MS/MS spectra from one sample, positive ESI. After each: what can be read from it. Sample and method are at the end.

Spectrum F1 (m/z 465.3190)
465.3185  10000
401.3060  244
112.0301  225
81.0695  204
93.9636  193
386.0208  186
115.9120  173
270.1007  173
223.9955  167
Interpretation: Not annotated. It comes off at 11.7 min.

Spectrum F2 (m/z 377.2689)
345.2420  10000 "C22H33O3+ loss of CH4O"
261.1844  9150 "C17H25O2+"
191.1062  7476 "C12H15O2+"
231.1586  4749 "C12H23O4+"
377.2682  3894 "C23H37O4+ precursor"
135.1164  3257 "C10H15+"
153.1269  2146 "C10H17O+"
85.0644  1843 "C5H9O+"
317.2467  1780 "C21H33O2+ loss of C2H4O2"
69.0695  1370 "C5H9+"
97.0644  1268 "C6H9O+"
107.0852  1196 "C8H11+"
203.1428  1121 "C14H19O+"
163.1114  1042 "C11H15O+"
93.0695  989 "C7H9+"
81.0695  836 "C6H9+"
95.0852  815 "C7H11+"
67.0539  781 "C5H7+"
Interpretation: The ion is C23H37O4+. It comes off at 11.7 min.

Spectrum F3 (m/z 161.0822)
161.0821  10000 "C8H9N4+ precursor"
120.0554  9551 "C6H6N3+ loss of C2H3N"
121.0632  6812 "C6H7N3+•"
79.0288  4167 "C4H3N2+ loss of C4H6N2"
93.0445  3455 "C5H5N2+ loss of C3H4N2"
134.0711  1833 "C7H8N3+ loss of HCN"
68.0492  1304 "C4H6N+ loss of C4H3N3"
138.0661  1062
67.0288  907 "C3H3N2+ loss of C5H6N2"
52.0181  784 "C3H2N+"
66.0336  705 "C4H4N+ loss of C4H5N3"
54.0337  663 "C3H4N+"
96.0441  658
119.0602  568 "C7H7N2+ loss of CH2N2"
107.0602  560 "C6H7N2+ loss of C2H2N2"
95.0601  556 "C5H7N2+ loss of C3H2N2"
81.0444  507 "C4H5N2+ loss of C4H4N2"
80.0366  329
Interpretation: The ion is C8H9N4+. It comes off at 11.7 min.

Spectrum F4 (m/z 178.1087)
137.0820  10000 "C6H9N4+ loss of C2H3N"
161.0819  9751 "C8H9N4+ loss of NH3"
178.1085  7222 "C8H12N5+ precursor"
95.0601  4470 "C5H7N2+ loss of C3H5N3"
96.0553  4392 "C4H6N3+ loss of C4H6N2"
120.0554  3794 "C6H6N3+ loss of C2H6N2"
110.0710  2583 "C5H8N3+ loss of C3H4N2"
68.0492  2529 "C4H6N+"
136.0867  2052 "C7H10N3+ loss of CH2N2"
59.0602  1981 "C2H7N2+"
69.0445  1836 "C3H5N2+"
93.0444  1405 "C5H5N2+ loss of C3H7N3"
124.0867  1249 "C6H10N3+ loss of C2H2N2"
121.0631  1086 "C6H7N3+•"
122.0710  1082 "C6H8N3+ loss of C2H4N2"
54.0337  934 "C3H4N+"
151.0976  775 "C7H11N4+ loss of HCN"
136.0742  715
Interpretation: The ion is C8H12N5+. It comes off at 11.8 min.

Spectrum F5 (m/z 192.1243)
192.1239  10000 "C9H14N5+ precursor"
149.0820  8730 "C7H9N4+ loss of C2H5N"
110.0710  8315 "C5H8N3+ loss of C4H6N2"
151.0977  6396 "C7H11N4+ loss of C2H3N"
175.0976  6255 "C9H11N4+ loss of NH3"
68.0493  5996 "C4H6N+"
134.0711  4878 "C7H8N3+ loss of C2H6N2"
111.0788  4490
108.0554  4314 "C5H6N3+ loss of C4H8N2"
122.0710  4211 "C6H8N3+ loss of C3H6N2"
125.0819  3777 "C5H9N4+ loss of C4H5N"
123.0789  3767 "C6H9N3+•"
109.0757  3235 "C6H9N2+ loss of C3H5N3"
82.0523  3115
67.0288  3025 "C3H3N2+"
150.1024  2773 "C8H12N3+ loss of CH2N2"
150.0775  2708 "C6H8N5+ loss of C3H6"
150.0661  2434
Interpretation: The ion is C9H14N5+. It comes off at 11.8 min.

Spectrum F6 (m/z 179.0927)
137.0820  10000 "C6H9N4+ loss of C2H2O"
95.0601  4006 "C5H7N2+ loss of C3H4N2O"
179.0926  1938 "C8H11N4O+ precursor"
68.0492  1650 "C4H6N+"
81.0445  893 "C4H5N2+ loss of C4H6N2O"
96.0553  892 "C4H6N3+ loss of C4H5NO"
161.0821  873 "C8H9N4+ loss of H2O"
110.0711  847 "C5H8N3+ loss of C3H3NO"
120.0554  832 "C6H6N3+ loss of C2H5NO"
69.0445  749 "C3H5N2+"
97.0394  522 "C4H5N2O+ loss of C4H6N2"
138.0660  498 "C6H8N3O+ loss of C2H3N"
122.0711  397
56.0130  365
162.0855  327
54.0337  322
111.0550  298
96.0441  260
Interpretation: The ion is C8H11N4O+. It comes off at 11.9 min.

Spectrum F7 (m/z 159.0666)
66.0336  10000 "C4H4N+ loss of C4H3N3"
159.0665  5347 "C8H7N4+ precursor"
118.0398  3298 "C6H4N3+ loss of C2H3N"
136.0505  3184
77.0132  1998 "C4HN2+ loss of C4H6N2"
67.0289  1392 "C3H3N2+ loss of C5H4N2"
56.0494  1187
132.0555  998 "C7H6N3+ loss of HCN"
109.0395  567
91.0289  533 "C5H3N2+ loss of C3H4N2"
131.0855  508
105.0445  290
129.0697  247
91.0540  233
119.0477  229
84.0442  224
90.9764  223
107.0602  194
Interpretation: The ion is C8H7N4+. It comes off at 11.9 min.

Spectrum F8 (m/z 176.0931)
135.0789  10000 "C7H9N3+•"
134.0711  7407 "C7H8N3+ loss of CH2N2"
94.0523  6040 "C5H6N2+•"
82.0523  2020
95.0601  1346 "C5H7N2+ loss of C3H3N3"
93.0445  1212 "C5H5N2+ loss of C3H5N3"
68.0493  1032 "C4H6N+"
108.0680  951
67.0415  945
53.0259  518
120.0554  512 "C6H6N3+ loss of C2H4N2"
161.0820  501
83.0601  312
153.0895  270
107.0602  171
96.0679  152
136.0869  151
81.0445  126
Interpretation: The ion is C8H10N5+. It comes off at 12.0 min.

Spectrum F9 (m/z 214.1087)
133.0633  10000 "C7H7N3+•"
174.0899  4968 "C9H10N4+•"
173.0821  2220 "C9H9N4+ loss of C2H3N"
92.0367  1826 "C5H4N2+•"
188.1056  1129 "C10H12N4+•"
200.0931  1113 "C10H10N5+ loss of CH2"
132.0555  848 "C7H6N3+ loss of C4H6N2"
159.0665  730 "C8H7N4+ loss of C3H5N"
106.0524  728
147.0791  721
81.0445  634 "C4H5N2+"
214.1087  629 "C11H12N5+ precursor"
175.0979  608 "C9H11N4+ loss of C2HN"
187.0979  530 "C10H11N4+ loss of HCN"
65.0258  462
134.0711  403 "C7H8N3+ loss of C4H4N2"
68.0367  293
121.0632  273
Interpretation: The ion is C11H12N5+. It comes off at 12.0 min.

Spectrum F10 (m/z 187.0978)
187.0976  10000 "C10H11N4+ precursor"
146.0711  5459 "C8H8N3+ loss of C2H3N"
105.0445  3794 "C6H5N2+ loss of C4H6N2"
119.0601  2103 "C7H7N2+ loss of C3H4N2"
147.0789  1898 "C8H9N3+•"
164.0817  1326
160.0868  1256 "C9H10N3+ loss of HCN"
146.0585  958 "C7H6N4+•"
145.1010  611
172.0742  563 "C9H8N4+•"
145.0508  519 "C7H5N4+ loss of C3H6"
119.9748  445
106.0524  420
78.0337  364 "C5H4N+"
159.0801  357
172.0880  357
93.0446  356 "C5H5N2+ loss of C5H6N2"
133.0759  348 "C8H9N2+ loss of C2H2N2"
Interpretation: The ion is C10H11N4+. It comes off at 12.1 min.

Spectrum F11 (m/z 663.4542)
495.2655  10000 "C30H40O4P+"
551.3281  7031 "C34H48O4P+"
607.3906  4871 "C38H56O4P+ loss of C4H8"
439.2031  3142 "C26H32O4P+"
663.4528  2229 "C42H64O4P+ precursor"
383.1402  865 "C22H24O4P+"
327.0767  216
627.4556  148
314.1947  141
316.8967  139
130.8945  126
274.7417  119
90.9975  119
135.8718  117
114.0492  115
134.8483  111
211.0550  108
Interpretation: [M+H]+, C42H63O4P, CC(C)(C)c1ccc(OP(=O)(Oc2ccc(C(C)(C)C)cc2C(C)(C)C)Oc2ccc(C(C)(C)C)cc2C(C)(C)C)c(C(C)(C)C)c1, Tris(2,4-di-tert-butylphenyl)phosphate [level 2]. (Organic phosphoric acids and derivatives). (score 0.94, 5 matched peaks). It comes off at 12.1 min.

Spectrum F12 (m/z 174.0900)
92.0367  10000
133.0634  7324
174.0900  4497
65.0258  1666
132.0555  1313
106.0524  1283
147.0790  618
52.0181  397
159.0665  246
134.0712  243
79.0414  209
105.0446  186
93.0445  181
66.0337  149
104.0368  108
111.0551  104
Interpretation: Not annotated. It comes off at 12.1 min.

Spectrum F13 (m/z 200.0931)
66.0338  10000 "C4H4N+"
118.0399  7397 "C6H4N3+ loss of C4H6N2"
136.0506  5190
159.0666  4768 "C8H7N4+ loss of C2H3N"
200.0930  2852 "C10H10N5+ precursor"
160.0744  2484 "C8H8N4+•"
133.0634  1432 "C7H7N3+•"
109.0396  965
56.0495  829 "C3H6N+"
132.0556  746 "C7H6N3+ loss of C3H4N2"
173.0822  468 "C9H9N4+ loss of HCN"
77.0134  446 "C4HN2+"
120.0556  337
67.0290  265
177.0772  249
107.0602  214
182.1186  201
105.0447  198
Interpretation: The ion is C10H10N5+. It comes off at 12.1 min.

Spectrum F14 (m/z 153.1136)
112.0868  10000 "C5H10N3+ loss of C2H3N"
110.0712  8994 "C5H8N3+ loss of C2H5N"
136.0869  7656 "C7H10N3+ loss of NH3"
153.1135  7646 "C7H13N4+ precursor"
111.0790  7544
95.0602  5649 "C5H7N2+ loss of C2H6N2"
54.0337  2949 "C3H4N+ loss of C4H9N3"
70.0649  2834 "C4H8N+ loss of C3H5N3"
111.0915  2058 "C6H11N2+ loss of CH2N2"
71.0602  1979 "C3H7N2+ loss of C4H6N2"
68.0493  1818 "C4H6N+ loss of C3H7N3"
85.0758  1484 "C4H9N2+ loss of C3H4N2"
83.0601  1147 "C4H7N2+ loss of C3H6N2"
109.0759  1038 "C6H9N2+ loss of CH4N2"
112.0504  829
59.0602  817 "C2H7N2+ loss of C5H6N2"
69.0445  685 "C3H5N2+ loss of C4H8N2"
96.0680  637
Interpretation: The ion is C7H13N4+. It comes off at 12.1 min.

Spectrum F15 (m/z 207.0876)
137.0820  10000 "C6H9N4+ loss of C3H2O2"
95.0601  3245 "C5H7N2+"
179.0925  3018 "C8H11N4O+ loss of CO"
161.0819  1981 "C8H9N4+ loss of CH2O2"
165.0770  1250 "C7H9N4O+ loss of C2H2O"
68.0492  1091 "C4H6N+"
120.0553  822 "C6H6N3+ loss of C3H5NO2"
134.0665  736
148.0868  645 "C8H10N3+ loss of CHNO2"
165.1130  605
69.0445  529 "C3H5N2+"
105.0697  504
119.0854  453
96.0553  423 "C4H6N3+"
133.0636  410
110.0711  406 "C5H8N3+ loss of C4H3NO2"
161.0958  394
147.0806  391
Interpretation: The ion is C9H11N4O2+. It comes off at 12.1 min.

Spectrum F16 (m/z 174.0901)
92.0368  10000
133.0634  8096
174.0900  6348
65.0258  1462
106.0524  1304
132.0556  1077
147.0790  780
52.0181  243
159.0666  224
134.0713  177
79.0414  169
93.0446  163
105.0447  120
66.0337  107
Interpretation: Unknown. It comes off at 12.2 min.

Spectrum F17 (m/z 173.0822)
91.0289  10000 "C5H3N2+ loss of C4H6N2"
173.0821  9863 "C9H9N4+ precursor"
132.0556  7617 "C7H6N3+ loss of C2H3N"
105.0446  1805 "C6H5N2+ loss of C3H4N2"
146.0712  1792 "C8H8N3+ loss of HCN"
133.0634  1782 "C7H7N3+•"
150.0662  1232
92.0367  876
131.0855  654
145.1010  576
119.0601  469 "C7H7N2+ loss of C2H2N2"
122.0711  409
78.0335  375
121.0633  301
158.0727  280
117.0697  278
66.0337  269
108.0555  263
Interpretation: The ion is C9H9N4+. It comes off at 12.2 min.

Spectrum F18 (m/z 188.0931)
106.0523  10000 "C6H6N2+•"
188.0928  8506 "C9H10N5+ precursor"
147.0789  7798 "C8H9N3+•"
65.0258  5615 "C4H3N+•"
147.0663  4985 "C7H7N4+ loss of C2H3N"
165.0770  4756
107.0602  3223 "C6H7N2+ loss of C3H3N3"
106.0397  2607 "C5H4N3+ loss of C4H6N2"
120.0554  2487 "C6H6N3+ loss of C3H4N2"
146.0711  1996 "C8H8N3+ loss of CH2N2"
161.0820  1814 "C8H9N4+ loss of HCN"
148.0741  1141 "C7H8N4+•"
79.0287  1050 "C4H3N2+"
66.0336  1000 "C4H4N+"
165.0083  870
105.0444  739 "C6H5N2+ loss of C3H5N3"
173.0822  739
93.0444  732 "C5H5N2+ loss of C4H5N3"
Interpretation: The ion is C9H10N5+. It comes off at 12.2 min.

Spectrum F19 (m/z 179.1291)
137.0820  10000 "C6H9N4+ loss of C3H6"
95.0601  3975 "C5H7N2+ loss of C4H8N2"
68.0492  1586 "C4H6N+"
161.0820  984
110.0711  959 "C5H8N3+ loss of C4H7N"
81.0444  952 "C4H5N2+ loss of C5H10N2"
69.0445  918 "C3H5N2+"
120.0554  798 "C6H6N3+ loss of C3H9N"
96.0553  762 "C4H6N3+ loss of C5H9N"
179.1290  673 "C9H15N4+ precursor"
138.0660  540
97.0394  486
122.0710  384
162.0855  370
111.0551  368
56.0129  358
54.0337  353
123.0551  276
Interpretation: The ion is C9H15N4+. It comes off at 12.2 min.

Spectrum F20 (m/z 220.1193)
137.0819  10000 "C6H9N4+ loss of C4H5NO"
179.0924  6460 "C8H11N4O+ loss of C2H3N"
178.1085  2637 "C8H12N5+ loss of C2H2O"
161.0820  2600 "C8H9N4+ loss of C2H5NO"
179.1120  2157
220.1186  2100 "C10H14N5O+ precursor"
95.0600  1605 "C5H7N2+"
96.0553  1207 "C4H6N3+"
162.0854  1160
136.0867  853 "C7H10N3+ loss of C3H4N2O"
138.0853  829
109.0759  769 "C6H9N2+"
120.0553  760 "C6H6N3+"
110.0710  754 "C5H8N3+"
98.0710  739 "C4H8N3+"
197.1034  714
151.0976  656 "C7H11N4+ loss of C3H3NO"
68.0492  649 "C4H6N+"
Interpretation: The ion is C10H14N5O+. This ion alone may not settle the call. It comes off at 12.2 min.

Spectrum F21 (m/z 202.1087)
161.0820  10000 "C8H9N4+ loss of C2H3N"
202.1084  2944 "C10H12N5+ precursor"
120.0555  2900 "C6H6N3+ loss of C4H6N2"
179.0925  2532
93.0446  1396 "C5H5N2+"
79.0289  1342 "C4H3N2+"
121.0633  881
134.0711  696 "C7H8N3+ loss of C3H4N2"
68.0494  568 "C4H6N+"
119.0603  453 "C7H7N2+ loss of C3H5N3"
95.0602  389
96.0442  376
54.0338  306
175.0975  297
162.0899  273
173.0819  259
132.0554  249
67.0290  243
Interpretation: The ion is C10H12N5+. It comes off at 12.3 min.

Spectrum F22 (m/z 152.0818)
110.0711  10000 "C5H8N3+ loss of C2H2O"
111.0789  7456
134.0712  5327 "C7H8N3+ loss of H2O"
122.0711  4731 "C6H8N3+ loss of CH2O"
93.0445  3091 "C5H5N2+ loss of C2H5NO"
97.0758  2842 "C5H9N2+ loss of C2HNO"
152.0818  2499 "C7H10N3O+ precursor"
83.0601  1876 "C4H7N2+ loss of C3H3NO"
111.0551  1569 "C5H7N2O+ loss of C2H3N"
111.0915  1069
109.0759  915 "C6H9N2+ loss of HNCO"
56.0493  870 "C3H6N+ loss of C4H4N2O"
112.0822  853
135.0791  807
69.0445  774 "C3H5N2+ loss of C4H5NO"
95.0601  771 "C5H7N2+ loss of C2H3NO"
135.0916  726
94.0479  724
Interpretation: The ion is C7H10N3O+. It comes off at 12.4 min.

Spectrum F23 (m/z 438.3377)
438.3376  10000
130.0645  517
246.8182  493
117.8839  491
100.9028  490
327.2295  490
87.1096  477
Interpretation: No annotation. It comes off at 12.4 min.

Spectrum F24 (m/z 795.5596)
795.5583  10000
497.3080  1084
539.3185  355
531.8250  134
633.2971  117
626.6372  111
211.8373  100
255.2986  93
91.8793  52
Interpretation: Not annotated. It comes off at 12.5 min.

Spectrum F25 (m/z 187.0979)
187.0976  10000 "C10H11N4+ precursor"
146.0711  5088 "C8H8N3+ loss of C2H3N"
105.0444  3274 "C6H5N2+ loss of C4H6N2"
119.0601  1704 "C7H7N2+ loss of C3H4N2"
147.0789  1660 "C8H9N3+•"
160.0866  1211 "C9H10N3+ loss of HCN"
164.0816  1086
146.0587  1027 "C7H6N4+•"
118.9672  614
145.1008  565
119.9749  504
145.0509  464 "C7H5N4+ loss of C3H6"
131.0855  432
105.0318  431
159.1164  411
172.0743  407
172.0879  364
120.0555  341 "C6H6N3+ loss of C4H5N"
Interpretation: The ion is C10H11N4+. It comes off at 12.6 min.

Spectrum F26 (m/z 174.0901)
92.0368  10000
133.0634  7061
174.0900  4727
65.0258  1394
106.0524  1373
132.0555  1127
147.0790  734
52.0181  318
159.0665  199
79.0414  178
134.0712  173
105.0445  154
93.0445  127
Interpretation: Unknown. It comes off at 12.7 min.

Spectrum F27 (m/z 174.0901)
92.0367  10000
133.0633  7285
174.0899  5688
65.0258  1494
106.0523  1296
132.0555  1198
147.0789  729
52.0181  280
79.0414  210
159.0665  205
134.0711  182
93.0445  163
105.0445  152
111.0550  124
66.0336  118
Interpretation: Unassigned. It comes off at 12.8 min.

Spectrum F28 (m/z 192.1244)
192.1239  10000 "C9H14N5+ precursor"
110.0710  6733 "C5H8N3+ loss of C4H6N2"
149.0820  6206 "C7H9N4+ loss of C2H5N"
151.0975  4312 "C7H11N4+ loss of C2H3N"
175.0976  4233 "C9H11N4+ loss of NH3"
68.0492  3850 "C4H6N+"
108.0554  3682 "C5H6N3+ loss of C4H8N2"
125.0819  3083 "C5H9N4+ loss of C4H5N"
67.0289  2637 "C3H3N2+"
134.0710  2588 "C7H8N3+ loss of C2H6N2"
122.0710  2527 "C6H8N3+ loss of C3H6N2"
111.0789  2517
81.0444  2219 "C4H5N2+"
109.0758  2128 "C6H9N2+ loss of C3H5N3"
96.0679  1895
82.0523  1866
150.0853  1837
95.0600  1782 "C5H7N2+ loss of C4H7N3"
Interpretation: The ion is C9H14N5+. It comes off at 12.8 min.

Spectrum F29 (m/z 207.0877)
137.0820  10000 "C6H9N4+ loss of C3H2O2"
95.0601  3359 "C5H7N2+"
179.0925  2883 "C8H11N4O+ loss of CO"
161.0819  2028 "C8H9N4+ loss of CH2O2"
165.0769  1757 "C7H9N4O+ loss of C2H2O"
68.0492  1232 "C4H6N+"
134.0666  912
120.0554  762 "C6H6N3+ loss of C3H5NO2"
110.0710  681 "C5H8N3+ loss of C4H3NO2"
165.1133  494
69.0444  459 "C3H5N2+"
133.1012  454
93.0446  405 "C5H5N2+"
147.1165  401
147.0804  399
149.0817  369
105.0697  364
119.0854  356
Interpretation: The ion is C9H11N4O2+. It comes off at 12.8 min.

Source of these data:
MS platform: Orbitrap Fusion Lumos
Study design: Interlaboratory comparison of LC-MS analysis of marine dissolved organic matter and algal (Synechococcus) extracts. Samples are algal extract (A), marine DOM matrix (M) and mixtures of the two at different ratios, run in replicates alongside blanks and a QC mix.
Preparation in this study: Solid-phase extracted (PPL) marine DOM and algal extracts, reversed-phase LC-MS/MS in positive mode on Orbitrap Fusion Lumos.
Run details: material: marine dissolved organic matter; method: positive mode, MS2, Orbitrap Fusion Lumos
Project: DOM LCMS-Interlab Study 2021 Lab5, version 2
